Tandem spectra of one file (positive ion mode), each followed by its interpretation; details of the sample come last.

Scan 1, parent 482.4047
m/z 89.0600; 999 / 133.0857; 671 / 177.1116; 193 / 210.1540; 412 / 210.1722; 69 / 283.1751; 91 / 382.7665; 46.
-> C25H56NO7+; most likely C25H52O7 as [M+NH4]+. No structure assigned. Class: Organooxygen compounds. Retention time: 4.6 min. Collision energy 30.
Structure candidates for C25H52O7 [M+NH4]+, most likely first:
CCCCCCCCCCCCCOCCOCCOCCOCCOCCOCCO: 0.28
CCCCCCCCCCCC(C)OCCOCCOCCOCCOCCOCCO (in silico): 0.06
other: 0.66
Annotated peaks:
m/z 283.1751 C12H27O7+

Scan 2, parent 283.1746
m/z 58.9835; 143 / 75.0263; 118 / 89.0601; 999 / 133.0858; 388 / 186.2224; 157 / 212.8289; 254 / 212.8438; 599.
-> The ion is C12H27O7+. Class: Organooxygen compounds. Possibly formed in the source. Retention time: 8.3 min. Collision energy 30.
Annotated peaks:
m/z 133.0858 C6H13O3+
m/z 89.0601 C4H9O2+

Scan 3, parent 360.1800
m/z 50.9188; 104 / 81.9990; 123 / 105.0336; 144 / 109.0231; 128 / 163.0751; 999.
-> The ion is C20H26NO5+. Retention time: 7.0 min. Collision energy 30.
Structure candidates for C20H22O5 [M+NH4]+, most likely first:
Di(propylene glycol) dibenzoate, CC(COCC(C)OC(=O)c1ccccc1)OC(=O)c1ccccc1: 0.31
2-(2-benzoyloxypropoxy)propyl benzoate, CC(COC(=O)c1ccccc1)OCC(C)OC(=O)c1ccccc1: 0.05
other: 0.64
Annotated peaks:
m/z 163.0751 C10H11O2+
m/z 105.0336 C7H5O+

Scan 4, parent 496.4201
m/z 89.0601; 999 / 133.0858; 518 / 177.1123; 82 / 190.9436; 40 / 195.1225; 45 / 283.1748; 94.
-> C26H58NO7+; most likely C26H54O7 as [M+NH4]+. No structure assigned. Class: Organooxygen compounds. Retention time: 5.3 min. Collision energy 30.
Structure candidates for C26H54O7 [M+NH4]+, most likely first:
3,6,9,12,15,18-Hexaoxadotriacontan-1-ol, CCCCCCCCCCCCCCOCCOCCOCCOCCOCCOCCO: 0.30
CCCCCCCCCCCCC(C)OCCOCCOCCOCCOCCOCCO (in silico): 0.07
other: 0.63
Annotated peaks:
m/z 283.1748 C12H27O7+
m/z 195.1225 C8H19O5+

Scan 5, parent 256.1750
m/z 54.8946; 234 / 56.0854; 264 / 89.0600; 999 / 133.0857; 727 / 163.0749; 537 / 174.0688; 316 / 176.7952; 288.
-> The ion is C10H26NO6+. This ion alone may not settle the call. Retention time: 5.9 min. Collision energy 30.
Annotated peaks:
m/z 133.0857 C6H13O3+
m/z 89.0600 C4H9O2+

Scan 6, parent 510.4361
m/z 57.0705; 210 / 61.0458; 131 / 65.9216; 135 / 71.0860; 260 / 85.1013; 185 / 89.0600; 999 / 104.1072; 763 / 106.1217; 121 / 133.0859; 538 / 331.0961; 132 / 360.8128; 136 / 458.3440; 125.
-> The ion is C27H60NO7+. Class: Organooxygen compounds. Retention time: 5.0 min. Collision energy 30.
Annotated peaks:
m/z 85.1013 C6H13+
m/z 71.0860 C5H11+
m/z 57.0705 C4H9+

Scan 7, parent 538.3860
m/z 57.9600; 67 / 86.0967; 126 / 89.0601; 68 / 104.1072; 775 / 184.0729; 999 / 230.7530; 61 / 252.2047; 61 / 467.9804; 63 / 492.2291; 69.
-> lysophosphatidylcholine; LPC 19:0; C27H56NO7P; [M+H]+. Retention time: 5.0 min. Collision energy 30.
Annotated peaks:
m/z 184.0729 C5H15NO4P+
m/z 104.1072 C5H14NO+
m/z 86.0967 C5H12N+

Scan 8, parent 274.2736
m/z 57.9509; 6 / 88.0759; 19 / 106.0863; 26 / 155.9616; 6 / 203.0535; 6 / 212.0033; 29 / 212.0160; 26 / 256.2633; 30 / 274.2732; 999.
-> The ion is C16H36NO2+. Retention time: 4.7 min. Collision energy 30.
Annotated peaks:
m/z 274.2732 precursor
m/z 256.2633 C16H34NO+ (loss of H2O)

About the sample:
Mass spectrometer: Thermo Q Exactive HF-X Orbitrap
Run details: run type: pooled QC; method: reversed phase C30, polarity switching; chromatography: Reversed phase; Thermo Accucore C30 (150 x 2.1 mm, 2.6 µm); material: Blood (plasma); sec fraction: QC Pool
Study: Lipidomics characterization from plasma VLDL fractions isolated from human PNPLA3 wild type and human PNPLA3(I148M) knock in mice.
